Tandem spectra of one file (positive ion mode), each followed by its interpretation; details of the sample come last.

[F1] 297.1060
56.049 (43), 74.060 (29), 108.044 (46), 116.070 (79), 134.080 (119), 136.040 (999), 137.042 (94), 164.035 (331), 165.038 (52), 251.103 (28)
[M+H]+ of C13H16N2O6. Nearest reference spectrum methyl 2-[(3-formamido-2-hydroxybenzoyl)amino]-3-hydroxybutanoate, COC(=O)C(NC(=O)c1cccc(NC=O)c1O)C(C)O; the fit is partial, so an isomer is as likely. (Benzenoids / Benzene and substituted derivatives). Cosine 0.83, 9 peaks. Observed at 785 s.
Peak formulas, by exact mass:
- 251.103: C12H15N2O4+ (CH2O2 lost)
- 164.035: C8H6NO3+ (C5H11NO3 lost)
- 136.040: C7H6NO2+ (C6H11NO4 lost)
- 134.080: C5H12NO3+ (C8H5NO3 lost)
- 116.070: C5H10NO2+ (C8H7NO4 lost)
- 108.044: C6H6NO+ (C7H11NO5 lost)
- 74.060: C3H8NO+

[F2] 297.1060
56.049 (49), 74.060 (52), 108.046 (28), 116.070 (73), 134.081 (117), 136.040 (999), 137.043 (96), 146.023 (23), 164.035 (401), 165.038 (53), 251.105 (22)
C13H16N2O6, [M+H]+: methyl 2-[(3-formamido-2-hydroxybenzoyl)amino]-3-hydroxybutanoate or an isomer (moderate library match). O(C)C(=O)C(NC(=O)c1cccc(NC=O)c1O)C(C)O. (Benzene and substituted derivatives). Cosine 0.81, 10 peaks. Observed at 787 s.
Peak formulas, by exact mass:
- 164.035: C8H6NO3+ (C5H11NO3 lost)
- 136.040: C7H6NO2+ (C6H11NO4 lost)
- 134.081: C5H12NO3+ (C8H5NO3 lost)
- 116.070: C5H10NO2+ (C8H7NO4 lost)
- 74.060: C3H8NO+

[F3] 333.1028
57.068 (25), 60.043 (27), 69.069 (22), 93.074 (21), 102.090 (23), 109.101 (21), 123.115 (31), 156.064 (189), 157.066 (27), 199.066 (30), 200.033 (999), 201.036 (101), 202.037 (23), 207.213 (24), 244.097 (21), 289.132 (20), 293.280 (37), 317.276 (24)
C14H18N2NaO6+; most likely C14H18N2O6 as [M+Na]+. No structure assigned. Another ion of the same compound would help confirm this. Observed at 795 s.
Peak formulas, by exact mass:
- 200.033: C9H7NNaO3+ (C5H11NO3 lost)
- 156.064: C5H11NNaO3+ (C9H7NO3 lost)

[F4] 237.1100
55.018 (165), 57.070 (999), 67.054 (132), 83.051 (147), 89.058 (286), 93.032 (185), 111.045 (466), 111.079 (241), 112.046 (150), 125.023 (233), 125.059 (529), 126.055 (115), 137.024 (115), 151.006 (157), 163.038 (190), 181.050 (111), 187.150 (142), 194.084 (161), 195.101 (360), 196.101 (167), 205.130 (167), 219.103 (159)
Ion formula C13H17O4+; adduct and structure open. Observed at 801 s.
Peak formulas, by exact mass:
- 219.103: C13H15O3+ (H2O lost)
- 195.101: C11H15O3+ (C2H2O lost)
- 181.050: C9H9O4+ (C4H8 lost)
- 163.038: C9H7O3+ (C4H10O lost)
- 137.024: C7H5O3+ (C6H12O lost)
- 125.059: C7H9O2+ (C6H8O2 lost)
- 125.023: C6H5O3+ (C7H12O lost)
- 111.045: C6H7O2+ (C7H10O2 lost)
- 67.054: C5H7+ (C8H10O4 lost)
- 57.070: C4H9+ (C9H8O4 lost)
- 55.018: C3H3O+ (C10H14O3 lost)

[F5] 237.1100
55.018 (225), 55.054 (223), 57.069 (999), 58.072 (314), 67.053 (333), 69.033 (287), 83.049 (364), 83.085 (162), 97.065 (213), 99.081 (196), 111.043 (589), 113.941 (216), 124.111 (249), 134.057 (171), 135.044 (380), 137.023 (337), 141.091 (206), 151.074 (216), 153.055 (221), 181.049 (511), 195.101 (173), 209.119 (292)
C13H17O4+; most likely C13H16O4 as [M+H]+. No structure assigned. Observed at 814 s.
Peak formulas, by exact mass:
- 195.101: C11H15O3+ (C2H2O lost)
- 181.049: C9H9O4+ (C4H8 lost)
- 153.055: C8H9O3+ (C5H8O lost)
- 151.074: C9H11O2+ (C4H6O2 lost)
- 141.091: C8H13O2+ (C5H4O2 lost)
- 137.023: C7H5O3+ (C6H12O lost)
- 135.044: C8H7O2+ (C5H10O2 lost)
- 111.043: C6H7O2+ (C7H10O2 lost)
- 99.081: C6H11O+ (C7H6O3 lost)
- 97.065: C6H9O+ (C7H8O3 lost)
- 83.085: C6H11+ (C7H6O4 lost)
- 83.049: C5H7O+ (C8H10O3 lost)
- 69.033: C4H5O+ (C9H12O3 lost)
- 67.053: C5H7+ (C8H10O4 lost)
- 57.069: C4H9+ (C9H8O4 lost)
- 55.054: C4H7+ (C9H10O4 lost)
- 55.018: C3H3O+ (C10H14O3 lost)

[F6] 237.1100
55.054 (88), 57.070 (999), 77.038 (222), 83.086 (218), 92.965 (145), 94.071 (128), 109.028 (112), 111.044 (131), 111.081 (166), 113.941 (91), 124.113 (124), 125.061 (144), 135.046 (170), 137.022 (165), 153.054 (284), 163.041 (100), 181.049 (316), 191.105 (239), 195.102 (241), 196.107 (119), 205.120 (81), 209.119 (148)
Ion formula C13H17O4+; adduct and structure open. Observed at 816 s.
Peak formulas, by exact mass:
- 195.102: C11H15O3+ (C2H2O lost)
- 181.049: C9H9O4+ (C4H8 lost)
- 153.054: C8H9O3+ (C5H8O lost)
- 125.061: C7H9O2+ (C6H8O2 lost)
- 111.081: C7H11O+ (C6H6O3 lost)
- 111.044: C6H7O2+ (C7H10O2 lost)
- 109.028: C6H5O2+ (C7H12O2 lost)
- 83.086: C6H11+ (C7H6O4 lost)
- 77.038: C6H5+ (C7H12O4 lost)
- 57.070: C4H9+ (C9H8O4 lost)
- 55.054: C4H7+ (C9H10O4 lost)

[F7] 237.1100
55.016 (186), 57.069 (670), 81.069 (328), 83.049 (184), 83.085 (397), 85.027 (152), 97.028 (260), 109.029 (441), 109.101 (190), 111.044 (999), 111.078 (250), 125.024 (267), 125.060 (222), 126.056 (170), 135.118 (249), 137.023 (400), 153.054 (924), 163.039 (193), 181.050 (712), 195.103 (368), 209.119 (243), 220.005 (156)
Ion formula C13H17O4+; adduct and structure open. Observed at 824 s.
Possible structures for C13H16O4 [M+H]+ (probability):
- COc1cc2c(cc1OC)C(=O)CC(C)(C)O2 0.19
- 2,4-dihydroxy-6-methoxy-3-(3-methylbut-2-enyl)benzaldehyde, COc1cc(O)c(CC=C(C)C)c(O)c1C=O 0.07
- 6,7-dimethoxy-2,3-dimethyl-2,3-dihydrochromen-4-one, COc1cc2c(cc1OC)C(=O)C(C)C(C)O2 0.06
- something else 0.68
Peak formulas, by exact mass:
- 181.050: C9H9O4+ (C4H8 lost)
- 163.039: C9H7O3+ (C4H10O lost)
- 153.054: C8H9O3+ (C5H8O lost)
- 137.023: C7H5O3+ (C6H12O lost)
- 135.118: C10H15+ (C3H2O4 lost)
- 125.060: C7H9O2+ (C6H8O2 lost)
- 125.024: C6H5O3+ (C7H12O lost)
- 111.044: C6H7O2+ (C7H10O2 lost)
- 109.101: C8H13+ (C5H4O4 lost)
- 109.029: C6H5O2+ (C7H12O2 lost)
- 97.028: C5H5O2+ (C8H12O2 lost)
- 83.085: C6H11+ (C7H6O4 lost)
- 83.049: C5H7O+ (C8H10O3 lost)
- 81.069: C6H9+ (C7H8O4 lost)
- 57.069: C4H9+ (C9H8O4 lost)

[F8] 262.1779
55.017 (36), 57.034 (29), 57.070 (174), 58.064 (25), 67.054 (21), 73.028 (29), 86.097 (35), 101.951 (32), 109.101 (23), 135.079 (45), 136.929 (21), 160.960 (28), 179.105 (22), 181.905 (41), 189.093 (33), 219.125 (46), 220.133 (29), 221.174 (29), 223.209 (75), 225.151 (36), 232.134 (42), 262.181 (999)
Ion formula C16H24NO2+; adduct and structure open. Observed at 844 s.
Peak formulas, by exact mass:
- 262.181: C16H24NO2+ precursor
- 232.134: C14H18NO2+ (C2H6 lost)
- 225.151: C16H19N+•
- 220.133: C13H18NO2+ (C3H6 lost)
- 219.125: C13H17NO2+•
- 109.101: C8H13+ (C8H11NO2 lost)
- 86.097: C5H12N+ (C11H12O2 lost)
- 73.028: C3H5O2+ (C13H19N lost)
- 67.054: C5H7+ (C11H17NO2 lost)
- 58.064: C3H8N+
- 57.070: C4H9+
- 57.034: C3H5O+

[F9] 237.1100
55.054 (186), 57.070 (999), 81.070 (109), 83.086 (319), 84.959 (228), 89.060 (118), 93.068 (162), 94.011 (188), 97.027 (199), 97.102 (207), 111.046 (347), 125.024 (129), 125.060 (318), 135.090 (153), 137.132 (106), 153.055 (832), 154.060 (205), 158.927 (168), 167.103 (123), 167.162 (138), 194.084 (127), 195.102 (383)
Ion formula C13H17O4+; adduct and structure open. Observed at 872 s.
Peak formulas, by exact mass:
- 195.102: C11H15O3+ (C2H2O lost)
- 153.055: C8H9O3+ (C5H8O lost)
- 137.132: C10H17+ (C3O4 lost)
- 125.060: C7H9O2+ (C6H8O2 lost)
- 125.024: C6H5O3+ (C7H12O lost)
- 89.060: C4H9O2+ (C9H8O2 lost)
- 83.086: C6H11+ (C7H6O4 lost)
- 81.070: C6H9+ (C7H8O4 lost)
- 57.070: C4H9+ (C9H8O4 lost)
- 55.054: C4H7+ (C9H10O4 lost)

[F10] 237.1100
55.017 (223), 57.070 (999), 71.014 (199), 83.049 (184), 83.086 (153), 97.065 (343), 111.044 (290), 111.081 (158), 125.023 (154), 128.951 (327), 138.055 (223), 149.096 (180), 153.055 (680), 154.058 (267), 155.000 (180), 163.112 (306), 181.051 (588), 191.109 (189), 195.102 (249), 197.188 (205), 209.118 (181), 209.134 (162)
Ion formula C13H17O4+; adduct and structure open. Observed at 908 s.
Possible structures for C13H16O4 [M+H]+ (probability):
- COc1cc2c(cc1OC)C(=O)CC(C)(C)O2 0.13
- something else 0.87
Peak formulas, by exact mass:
- 209.118: C12H17O3+ (CO lost)
- 195.102: C11H15O3+ (C2H2O lost)
- 163.112: C11H15O+ (C2H2O3 lost)
- 153.055: C8H9O3+ (C5H8O lost)
- 149.096: C10H13O+ (C3H4O3 lost)
- 125.023: C6H5O3+ (C7H12O lost)
- 111.081: C7H11O+ (C6H6O3 lost)
- 111.044: C6H7O2+ (C7H10O2 lost)
- 97.065: C6H9O+ (C7H8O3 lost)
- 83.086: C6H11+ (C7H6O4 lost)
- 83.049: C5H7O+ (C8H10O3 lost)
- 71.014: C3H3O2+ (C10H14O2 lost)
- 57.070: C4H9+ (C9H8O4 lost)
- 55.017: C3H3O+ (C10H14O3 lost)

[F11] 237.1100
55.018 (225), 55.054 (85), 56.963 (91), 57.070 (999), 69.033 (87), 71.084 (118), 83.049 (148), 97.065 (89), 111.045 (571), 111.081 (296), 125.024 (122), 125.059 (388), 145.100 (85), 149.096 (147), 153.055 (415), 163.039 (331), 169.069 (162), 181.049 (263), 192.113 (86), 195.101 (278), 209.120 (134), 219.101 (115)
C13H17O4+; most likely C13H16O4 as [M+H]+. No structure assigned. Observed at 934 s.
Peak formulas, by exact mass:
- 219.101: C13H15O3+ (H2O lost)
- 195.101: C11H15O3+ (C2H2O lost)
- 181.049: C9H9O4+ (C4H8 lost)
- 163.039: C9H7O3+ (C4H10O lost)
- 153.055: C8H9O3+ (C5H8O lost)
- 149.096: C10H13O+ (C3H4O3 lost)
- 145.100: C11H13+ (C2H4O4 lost)
- 125.059: C7H9O2+ (C6H8O2 lost)
- 125.024: C6H5O3+ (C7H12O lost)
- 111.081: C7H11O+ (C6H6O3 lost)
- 111.045: C6H7O2+ (C7H10O2 lost)
- 97.065: C6H9O+ (C7H8O3 lost)
- 83.049: C5H7O+ (C8H10O3 lost)
- 69.033: C4H5O+ (C9H12O3 lost)
- 57.070: C4H9+ (C9H8O4 lost)
- 55.054: C4H7+ (C9H10O4 lost)
- 55.018: C3H3O+ (C10H14O3 lost)

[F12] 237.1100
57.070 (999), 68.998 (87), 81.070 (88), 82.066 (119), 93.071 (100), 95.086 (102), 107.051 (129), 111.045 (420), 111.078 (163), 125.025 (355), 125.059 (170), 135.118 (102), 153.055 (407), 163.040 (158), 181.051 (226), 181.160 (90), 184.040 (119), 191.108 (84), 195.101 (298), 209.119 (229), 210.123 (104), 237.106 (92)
Ion formula C13H17O4+; adduct and structure open. Observed at 944 s.
Peak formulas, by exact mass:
- 195.101: C11H15O3+ (C2H2O lost)
- 153.055: C8H9O3+ (C5H8O lost)
- 125.059: C7H9O2+ (C6H8O2 lost)
- 111.045: C6H7O2+ (C7H10O2 lost)
- 95.086: C7H11+ (C6H6O4 lost)
- 81.070: C6H9+ (C7H8O4 lost)
- 68.998: C3HO2+ (C10H16O2 lost)
- 57.070: C4H9+ (C9H8O4 lost)

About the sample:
Organism or sample type: Streptomyces sp.
Material: culture broth
Medium: GYM
Extract: XAD resin adsorption
Strain: CBMAI 2043
Data set: Endophytic Streptomyces sp. CBMAI 2043
Keywords: Streptomyces, endophytic, Citrus
Repository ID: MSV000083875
